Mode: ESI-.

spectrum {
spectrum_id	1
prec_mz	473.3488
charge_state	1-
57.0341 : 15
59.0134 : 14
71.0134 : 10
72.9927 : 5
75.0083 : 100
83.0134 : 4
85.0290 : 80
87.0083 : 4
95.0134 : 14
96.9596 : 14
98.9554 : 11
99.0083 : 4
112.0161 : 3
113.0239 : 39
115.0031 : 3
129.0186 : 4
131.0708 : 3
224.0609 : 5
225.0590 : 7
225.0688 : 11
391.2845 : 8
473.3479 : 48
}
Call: Ion C26H49O7-, likely [M-H]- of C26H50O7; structure open. Confidence 0.97. Retention time: 101 s. CE 35.
Annotated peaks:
57.0341 C3H5O-
59.0134 C2H3O2-
71.0134 C3H3O2-
72.9927 C2HO3-
75.0083 C2H3O3-
85.0290 C4H5O2-
95.0134 C5H3O2-
99.0083 C4H3O3-
113.0239 C5H5O3-
391.2845 C24H39O4-
473.3479 C26H49O7- (precursor)

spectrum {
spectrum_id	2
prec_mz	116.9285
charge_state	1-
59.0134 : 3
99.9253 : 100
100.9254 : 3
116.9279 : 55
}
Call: No confident match or formula. Retention time: 71 s. CE 35.

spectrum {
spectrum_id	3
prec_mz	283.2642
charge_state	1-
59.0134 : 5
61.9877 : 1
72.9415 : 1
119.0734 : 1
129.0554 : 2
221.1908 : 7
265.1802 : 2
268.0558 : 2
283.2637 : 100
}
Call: Composition C18H35O2-; not identified further. Confidence 0.99. Retention time: 110 s. CE 35.
Annotated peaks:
59.0134 C2H3O2-
221.1908 C15H25O-
283.2637 C18H35O2- (precursor)

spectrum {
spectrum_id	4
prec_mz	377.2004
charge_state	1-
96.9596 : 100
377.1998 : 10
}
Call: Ion C18H33O6S-, likely [M-H]- of C18H34O6S; structure open. Likely class: Fatty Acyls. Confidence 0.99. Retention time: 76 s. CE 35.
Ranked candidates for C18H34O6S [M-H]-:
12-sulfooxyoctadec-9-enoic acid, CCCCCCC(CC=CCCCCCCCC(=O)O)OS(=O)(=O)O: 0.11
CCCCCC=CCC(CCCCCCCCC(=O)O)OS(=O)(=O)O (in silico): 0.10
sulfo (Z,12R)-12-hydroxyoctadec-9-enoate, CCCCCCC(O)CC=CCCCCCCCC(=O)OS(=O)(=O)O: 0.03
not listed: 0.76
Annotated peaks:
96.9596 HO4S-
377.1998 C18H33O6S- (precursor)

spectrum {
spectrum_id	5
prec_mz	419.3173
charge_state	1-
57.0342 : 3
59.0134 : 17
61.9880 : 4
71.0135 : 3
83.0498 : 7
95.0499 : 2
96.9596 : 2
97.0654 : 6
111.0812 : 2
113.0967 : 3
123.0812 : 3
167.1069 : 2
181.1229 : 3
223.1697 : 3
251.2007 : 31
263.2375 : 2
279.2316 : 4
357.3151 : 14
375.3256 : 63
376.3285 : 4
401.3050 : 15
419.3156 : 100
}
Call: Composition C26H43O4-; not identified further. Confidence 0.96. Retention time: 81 s. CE 35.
Annotated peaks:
57.0342 C3H5O-
59.0134 C2H3O2-
71.0135 C3H3O2-
83.0498 C5H7O-
97.0654 C6H9O-
113.0967 C7H13O-
123.0812 C8H11O-
181.1229 C11H17O2-
223.1697 C14H23O2-
251.2007 C16H27O2-
279.2316 C18H31O2-
357.3151 C25H41O-
375.3256 C25H43O2-
401.3050 C26H41O3-
419.3156 C26H43O4- (precursor)

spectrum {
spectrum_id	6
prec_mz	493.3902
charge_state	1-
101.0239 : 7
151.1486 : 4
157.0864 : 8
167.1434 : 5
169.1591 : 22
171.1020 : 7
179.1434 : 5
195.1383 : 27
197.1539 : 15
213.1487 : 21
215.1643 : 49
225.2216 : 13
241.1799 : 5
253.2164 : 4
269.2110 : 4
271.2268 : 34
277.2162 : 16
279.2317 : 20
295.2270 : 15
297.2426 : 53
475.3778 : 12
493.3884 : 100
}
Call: Ion C30H53O5-, likely [M-H]- of C30H54O5; structure open. Confidence 0.83. Retention time: 77 s. CE 35.
Annotated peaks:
101.0239 C4H5O3-
151.1486 C11H19-
157.0864 C8H13O3-
167.1434 C11H19O-
169.1591 C11H21O-
171.1020 C9H15O3-
179.1434 C12H19O-
195.1383 C12H19O2-
197.1539 C12H21O2-
213.1487 C12H21O3-
215.1643 C12H23O3-
225.2216 C15H29O-
241.1799 C14H25O3-
253.2164 C16H29O2-
269.2110 C16H29O3-
271.2268 C16H31O3-
277.2162 C18H29O2-
279.2317 C18H31O2-
295.2270 C18H31O3-
297.2426 C18H33O3-
475.3778 C30H51O4-
493.3884 C30H53O5- (precursor)

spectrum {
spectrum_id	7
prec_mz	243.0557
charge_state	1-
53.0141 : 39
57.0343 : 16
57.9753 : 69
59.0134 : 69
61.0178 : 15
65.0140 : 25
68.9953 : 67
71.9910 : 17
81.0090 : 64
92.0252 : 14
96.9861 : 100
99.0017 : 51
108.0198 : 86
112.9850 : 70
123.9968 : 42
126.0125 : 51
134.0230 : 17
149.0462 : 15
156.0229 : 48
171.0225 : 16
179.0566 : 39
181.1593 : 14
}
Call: Ion C8H11N4O3S-, likely [M-H]- of C8H12N4O3S; structure open. Confidence 0.93. Retention time: 103 s. CE 35.
Annotated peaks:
53.0141 C2HN2-
57.0343 C3H5O-
57.9753 CNS-
59.0134 C2H3O2-
65.0140 C3HN2-
71.9910 C2H2NS-
81.0090 C3HN2O-
92.0252 C4H2N3-
96.9861 C3HN2S-
99.0017 C3H3N2S-
108.0198 C4H2N3O-
123.9968 C4H2N3S-
126.0125 C4H4N3S-
149.0462 C6H5N4O-
156.0229 C5H6N3OS-
171.0225 C6H7N2O2S-
179.0566 C7H7N4O2-

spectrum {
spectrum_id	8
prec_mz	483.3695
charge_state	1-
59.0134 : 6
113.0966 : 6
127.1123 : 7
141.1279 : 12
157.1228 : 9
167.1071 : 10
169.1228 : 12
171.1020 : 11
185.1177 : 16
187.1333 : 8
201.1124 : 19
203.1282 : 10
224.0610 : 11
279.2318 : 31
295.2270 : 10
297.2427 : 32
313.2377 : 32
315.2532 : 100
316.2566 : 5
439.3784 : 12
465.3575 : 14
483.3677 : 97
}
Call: Ion C28H51O6-, likely [M-H]- of C28H52O6; structure open. Confidence 0.98. Retention time: 86 s. CE 35.
Annotated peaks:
59.0134 C2H3O2-
113.0966 C7H13O-
127.1123 C8H15O-
141.1279 C9H17O-
157.1228 C9H17O2-
167.1071 C10H15O2-
169.1228 C10H17O2-
171.1020 C9H15O3-
185.1177 C10H17O3-
187.1333 C10H19O3-
201.1124 C10H17O4-
203.1282 C10H19O4-
279.2318 C18H31O2-
295.2270 C18H31O3-
297.2427 C18H33O3-
313.2377 C18H33O4-
315.2532 C18H35O4-
439.3784 C27H51O4-
465.3575 C28H49O5-
483.3677 C28H51O6- (precursor)

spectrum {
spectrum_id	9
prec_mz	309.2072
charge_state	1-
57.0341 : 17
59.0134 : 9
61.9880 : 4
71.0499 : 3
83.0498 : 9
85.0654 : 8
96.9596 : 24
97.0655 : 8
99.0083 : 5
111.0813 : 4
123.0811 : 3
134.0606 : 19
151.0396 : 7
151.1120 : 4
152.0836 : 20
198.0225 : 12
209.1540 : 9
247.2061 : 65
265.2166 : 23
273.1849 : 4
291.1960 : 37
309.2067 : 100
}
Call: Ion C18H29O4-, likely [M-H]- of C18H30O4; structure open. Confidence 0.97. Retention time: 93 s. CE 35.
Annotated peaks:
57.0341 C3H5O-
59.0134 C2H3O2-
71.0499 C4H7O-
83.0498 C5H7O-
85.0654 C5H9O-
97.0655 C6H9O-
99.0083 C4H3O3-
111.0813 C7H11O-
123.0811 C8H11O-
151.0396 C8H7O3-
151.1120 C10H15O-
152.0836 C9H12O2-•
209.1540 C13H21O2-
247.2061 C17H27O-
265.2166 C17H29O2-
273.1849 C18H25O2-
291.1960 C18H27O3-
309.2067 C18H29O4- (precursor)

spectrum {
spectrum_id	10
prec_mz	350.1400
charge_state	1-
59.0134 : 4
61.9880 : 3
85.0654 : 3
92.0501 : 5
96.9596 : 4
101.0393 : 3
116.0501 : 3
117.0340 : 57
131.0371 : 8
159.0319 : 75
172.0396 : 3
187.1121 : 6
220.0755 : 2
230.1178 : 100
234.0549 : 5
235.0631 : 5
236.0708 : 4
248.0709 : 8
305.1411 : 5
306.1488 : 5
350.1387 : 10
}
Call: Ion formula probably C21H20NO4-. Confidence 0.84. Retention time: 93 s. CE 35.
Annotated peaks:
59.0134 C2H3O2-
92.0501 C6H6N-
117.0340 C8H5O-
159.0319 C9H5NO2-•
187.1121 C13H15O-
230.1178 C14H16NO2-
234.0549 C15H8NO2-
236.0708 C15H10NO2-
248.0709 C16H10NO2-
306.1488 C20H20NO2-
350.1387 C21H20NO4- (precursor)

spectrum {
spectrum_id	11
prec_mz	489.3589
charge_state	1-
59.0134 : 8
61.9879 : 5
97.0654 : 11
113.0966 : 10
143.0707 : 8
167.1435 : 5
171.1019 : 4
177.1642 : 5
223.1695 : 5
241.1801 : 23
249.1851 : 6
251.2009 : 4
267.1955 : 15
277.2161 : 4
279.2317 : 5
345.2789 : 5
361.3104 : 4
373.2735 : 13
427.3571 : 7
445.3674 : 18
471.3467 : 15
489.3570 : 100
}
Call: Composition C30H49O5-; not identified further. Confidence 0.98. Retention time: 82 s. CE 35.
Annotated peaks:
59.0134 C2H3O2-
97.0654 C6H9O-
113.0966 C7H13O-
143.0707 C7H11O3-
167.1435 C11H19O-
171.1019 C9H15O3-
177.1642 C13H21-
223.1695 C14H23O2-
241.1801 C14H25O3-
249.1851 C16H25O2-
251.2009 C16H27O2-
267.1955 C16H27O3-
277.2161 C18H29O2-
279.2317 C18H31O2-
345.2789 C23H37O2-
361.3104 C24H41O2-
373.2735 C24H37O3-
427.3571 C29H47O2-
445.3674 C29H49O3-
471.3467 C30H47O4-
489.3570 C30H49O5- (precursor)

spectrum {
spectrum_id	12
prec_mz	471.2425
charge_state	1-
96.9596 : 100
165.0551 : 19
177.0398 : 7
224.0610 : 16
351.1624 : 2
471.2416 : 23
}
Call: Ion C24H39O7S-, likely [M-H]- of C24H40O7S; structure open. Likely class: Steroids and steroid derivatives. Confidence 0.95. Retention time: 112 s. CE 35.
Ranked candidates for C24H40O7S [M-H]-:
deoxycholic acid 12-sulfate, CC(CCC(=O)O)C1CCC2C3CCC4CC(O)CCC4(C)C3CC(OS(=O)(=O)O)C12C: 0.07
3-Ketopetromyzonol sulfate, CC(CCCOS(=O)(=O)O)C1CCC2C3C(O)CC4CC(=O)CCC4(C)C3CC(O)C12C: 0.07
Ursodeoxycholic acid 3-sulfate, CC(CCC(=O)O)C1CCC2C3C(O)CC4CC(OS(=O)(=O)O)CCC4(C)C3CCC12C: 0.06
Chenodeoxycholic acid sulfate, CC(CCC(=O)O)C1CCC2C3C(OS(=O)(=O)O)CC4CC(O)CCC4(C)C3CCC12C: 0.05
not listed: 0.75
Annotated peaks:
96.9596 HO4S-
165.0551 C9H9O3-
177.0398 C6H9O6-
471.2416 C24H39O7S- (precursor)

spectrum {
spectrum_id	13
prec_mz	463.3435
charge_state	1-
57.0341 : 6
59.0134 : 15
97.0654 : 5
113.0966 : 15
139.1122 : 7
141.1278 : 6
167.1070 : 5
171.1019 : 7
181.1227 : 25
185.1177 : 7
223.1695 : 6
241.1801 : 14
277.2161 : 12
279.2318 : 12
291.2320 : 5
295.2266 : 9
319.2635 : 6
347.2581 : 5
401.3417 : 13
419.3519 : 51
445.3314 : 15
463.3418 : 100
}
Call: Ion C28H47O5-, likely [M-H]- of C28H48O5; structure open. Confidence 0.88. Retention time: 63 s. CE 35.
Annotated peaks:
57.0341 C3H5O-
59.0134 C2H3O2-
97.0654 C6H9O-
113.0966 C7H13O-
139.1122 C9H15O-
141.1278 C9H17O-
167.1070 C10H15O2-
171.1019 C9H15O3-
181.1227 C11H17O2-
185.1177 C10H17O3-
223.1695 C14H23O2-
241.1801 C14H25O3-
277.2161 C18H29O2-
279.2318 C18H31O2-
291.2320 C19H31O2-
295.2266 C18H31O3-
319.2635 C21H35O2-
347.2581 C22H35O3-
401.3417 C27H45O2-
419.3519 C27H47O3-
445.3314 C28H45O4-
463.3418 C28H47O5- (precursor)

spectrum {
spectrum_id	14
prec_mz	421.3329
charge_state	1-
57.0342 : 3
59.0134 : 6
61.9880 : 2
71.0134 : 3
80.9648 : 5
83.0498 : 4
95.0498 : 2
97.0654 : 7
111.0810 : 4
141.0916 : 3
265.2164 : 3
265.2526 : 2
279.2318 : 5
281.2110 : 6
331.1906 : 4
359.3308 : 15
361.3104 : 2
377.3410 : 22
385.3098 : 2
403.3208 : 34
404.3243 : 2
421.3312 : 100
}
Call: Composition C26H45O4-; not identified further. Confidence 0.98. Retention time: 80 s. CE 35.
Annotated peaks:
57.0342 C3H5O-
59.0134 C2H3O2-
71.0134 C3H3O2-
83.0498 C5H7O-
95.0498 C6H7O-
97.0654 C6H9O-
111.0810 C7H11O-
141.0916 C8H13O2-
265.2164 C17H29O2-
265.2526 C18H33O-
279.2318 C18H31O2-
281.2110 C17H29O3-
359.3308 C25H43O-
361.3104 C24H41O2-
377.3410 C25H45O2-
385.3098 C26H41O2-
403.3208 C26H43O3-
421.3312 C26H45O4- (precursor)

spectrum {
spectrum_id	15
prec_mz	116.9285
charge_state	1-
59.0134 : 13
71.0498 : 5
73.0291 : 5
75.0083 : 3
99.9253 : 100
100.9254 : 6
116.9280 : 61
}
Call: Unassigned. Retention time: 66 s. CE 35.

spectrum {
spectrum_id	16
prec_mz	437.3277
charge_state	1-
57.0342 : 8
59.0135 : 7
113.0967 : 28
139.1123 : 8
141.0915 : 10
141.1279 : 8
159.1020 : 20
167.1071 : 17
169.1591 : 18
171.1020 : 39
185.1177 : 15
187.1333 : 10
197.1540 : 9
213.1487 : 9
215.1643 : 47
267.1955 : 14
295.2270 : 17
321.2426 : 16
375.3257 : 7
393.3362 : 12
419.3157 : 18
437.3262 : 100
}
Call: Ion C26H45O5-, likely [M-H]- of C26H46O5; structure open. Confidence 0.82. Retention time: 82 s. CE 35.
Annotated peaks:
57.0342 C3H5O-
59.0135 C2H3O2-
113.0967 C7H13O-
139.1123 C9H15O-
141.0915 C8H13O2-
141.1279 C9H17O-
159.1020 C8H15O3-
167.1071 C10H15O2-
169.1591 C11H21O-
171.1020 C9H15O3-
185.1177 C10H17O3-
187.1333 C10H19O3-
197.1540 C12H21O2-
213.1487 C12H21O3-
215.1643 C12H23O3-
267.1955 C16H27O3-
295.2270 C18H31O3-
321.2426 C20H33O3-
375.3257 C25H43O2-
393.3362 C25H45O3-
419.3157 C26H43O4-
437.3262 C26H45O5- (precursor)

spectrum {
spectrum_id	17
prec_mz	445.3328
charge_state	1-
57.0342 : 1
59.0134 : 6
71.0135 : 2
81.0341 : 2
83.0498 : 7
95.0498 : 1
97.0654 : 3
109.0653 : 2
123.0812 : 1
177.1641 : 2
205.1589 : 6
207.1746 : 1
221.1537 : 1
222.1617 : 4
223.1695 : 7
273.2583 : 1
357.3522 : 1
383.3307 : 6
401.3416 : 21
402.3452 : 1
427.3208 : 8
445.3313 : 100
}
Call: Composition C28H45O4-; not identified further. Confidence 0.99. Retention time: 62 s. CE 35.
Annotated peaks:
57.0342 C3H5O-
59.0134 C2H3O2-
71.0135 C3H3O2-
81.0341 C5H5O-
83.0498 C5H7O-
95.0498 C6H7O-
97.0654 C6H9O-
109.0653 C7H9O-
123.0812 C8H11O-
177.1641 C13H21-
205.1589 C14H21O-
207.1746 C14H23O-
221.1537 C14H21O2-
222.1617 C14H22O2-•
223.1695 C14H23O2-
273.2583 C20H33-
383.3307 C27H43O-
401.3416 C27H45O2-
427.3208 C28H43O3-
445.3313 C28H45O4- (precursor)

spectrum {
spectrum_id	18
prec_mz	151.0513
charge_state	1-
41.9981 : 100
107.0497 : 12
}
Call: Ion C7H7N2O2-, likely [M-H]- of C7H8N2O2; structure open. Confidence 0.96. Retention time: 114 s. CE 35.
Annotated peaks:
41.9981 CNO-

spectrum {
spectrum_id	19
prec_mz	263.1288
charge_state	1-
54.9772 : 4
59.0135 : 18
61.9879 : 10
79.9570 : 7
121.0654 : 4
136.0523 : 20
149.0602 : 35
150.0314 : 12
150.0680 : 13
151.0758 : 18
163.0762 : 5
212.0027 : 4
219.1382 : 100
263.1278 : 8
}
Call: Composition C15H19O4-; not identified further. Confidence 1.00. Retention time: 86 s. CE 35.
Annotated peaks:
59.0135 C2H3O2-
121.0654 C8H9O-
136.0523 C8H8O2-•
149.0602 C9H9O2-
150.0314 C8H6O3-•
150.0680 C9H10O2-•
151.0758 C9H11O2-
163.0762 C10H11O2-
219.1382 C14H19O2-
263.1278 C15H19O4- (precursor)

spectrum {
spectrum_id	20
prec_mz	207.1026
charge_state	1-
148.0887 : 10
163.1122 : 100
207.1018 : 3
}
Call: Ion C12H15O3-, likely [M-H]- of C12H16O3; structure open. Confidence 0.99. Retention time: 66 s. CE 35.
Annotated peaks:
163.1122 C11H15O-
207.1018 C12H15O3- (precursor)

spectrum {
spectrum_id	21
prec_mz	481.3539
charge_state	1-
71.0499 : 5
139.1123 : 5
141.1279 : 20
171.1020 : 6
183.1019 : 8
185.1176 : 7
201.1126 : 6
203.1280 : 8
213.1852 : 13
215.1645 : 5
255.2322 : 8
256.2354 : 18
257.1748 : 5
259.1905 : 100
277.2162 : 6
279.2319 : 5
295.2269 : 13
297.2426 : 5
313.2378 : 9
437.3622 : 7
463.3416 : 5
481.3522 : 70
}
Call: Ion C28H49O6-, likely [M-H]- of C28H50O6; structure open. Confidence 0.71. Retention time: 86 s. CE 35.
Annotated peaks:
71.0499 C4H7O-
139.1123 C9H15O-
141.1279 C9H17O-
171.1020 C9H15O3-
183.1019 C10H15O3-
185.1176 C10H17O3-
201.1126 C10H17O4-
203.1280 C10H19O4-
213.1852 C13H25O2-
215.1645 C12H23O3-
255.2322 C16H31O2-
257.1748 C14H25O4-
259.1905 C14H27O4-
277.2162 C18H29O2-
279.2319 C18H31O2-
295.2269 C18H31O3-
297.2426 C18H33O3-
313.2378 C18H33O4-
437.3622 C27H49O4-
463.3416 C28H47O5-
481.3522 C28H49O6- (precursor)

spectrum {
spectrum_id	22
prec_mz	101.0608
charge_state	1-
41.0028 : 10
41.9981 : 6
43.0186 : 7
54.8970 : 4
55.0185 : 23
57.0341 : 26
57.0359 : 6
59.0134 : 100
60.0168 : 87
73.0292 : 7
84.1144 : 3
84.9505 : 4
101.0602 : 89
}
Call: Ion C5H9O2-, likely [M-H]- of C5H10O2; structure open. Confidence 0.99. Retention time: 122 s. CE 35.
Ranked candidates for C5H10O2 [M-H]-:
Pivalic acid, CC(C)(C)C(=O)O: 0.25
2-methylbutanoate, CCC(C)C(=O)O: 0.09
isovalerate, CC(C)CC(=O)O: 0.06
Propyl acetate, CCCOC(C)=O: 0.04
not listed: 0.56
Annotated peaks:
41.0028 C2HO-
43.0186 C2H3O-
55.0185 C3H3O-
57.0341 C3H5O-
59.0134 C2H3O2-
73.0292 C3H5O2-
101.0602 C5H9O2- (precursor)

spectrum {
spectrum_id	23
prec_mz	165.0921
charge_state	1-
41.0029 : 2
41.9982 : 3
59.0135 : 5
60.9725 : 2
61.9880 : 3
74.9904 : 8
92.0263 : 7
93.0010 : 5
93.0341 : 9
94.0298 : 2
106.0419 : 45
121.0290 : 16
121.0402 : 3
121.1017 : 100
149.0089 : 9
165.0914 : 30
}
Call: Ion C10H13O2-, likely [M-H]- of C10H14O2; structure open. Confidence 0.98. Retention time: 84 s. CE 35.
Annotated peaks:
59.0135 C2H3O2-
93.0341 C6H5O-
106.0419 C7H6O-•
121.0290 C7H5O2-
121.1017 C9H13-
165.0914 C10H13O2- (precursor)

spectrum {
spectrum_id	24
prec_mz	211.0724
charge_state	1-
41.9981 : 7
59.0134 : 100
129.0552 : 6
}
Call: Ion C9H11N2O4-, likely [M-H]- of C9H12N2O4; structure open. Confidence 0.93. Retention time: 113 s. CE 35.
Ranked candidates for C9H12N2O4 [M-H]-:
2-(6-methyl-2,4-dioxo-1H-pyrimidin-5-yl)ethyl acetate, CC(=O)OCCc1c(C)[nH]c(=O)[nH]c1=O: 0.15
not listed: 0.85
Annotated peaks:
41.9981 CNO-
59.0134 C2H3O2-
129.0552 C6H9O3-

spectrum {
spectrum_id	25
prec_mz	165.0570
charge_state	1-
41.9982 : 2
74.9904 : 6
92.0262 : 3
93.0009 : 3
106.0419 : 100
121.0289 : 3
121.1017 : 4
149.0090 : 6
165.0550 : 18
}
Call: Not annotated. Retention time: 71 s. CE 35.

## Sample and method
Species: Homo sapiens
Acquired on: Thermo Orbitrap Fusion Lumos Tribrid
Clinical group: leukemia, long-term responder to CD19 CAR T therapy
Material: bone marrow serum
Treatment: CD19 CAR T cell therapy
Method: HILIC negative
Time: day 28 after CAR T infusion
Run details: outcome: Long-term responders
Project: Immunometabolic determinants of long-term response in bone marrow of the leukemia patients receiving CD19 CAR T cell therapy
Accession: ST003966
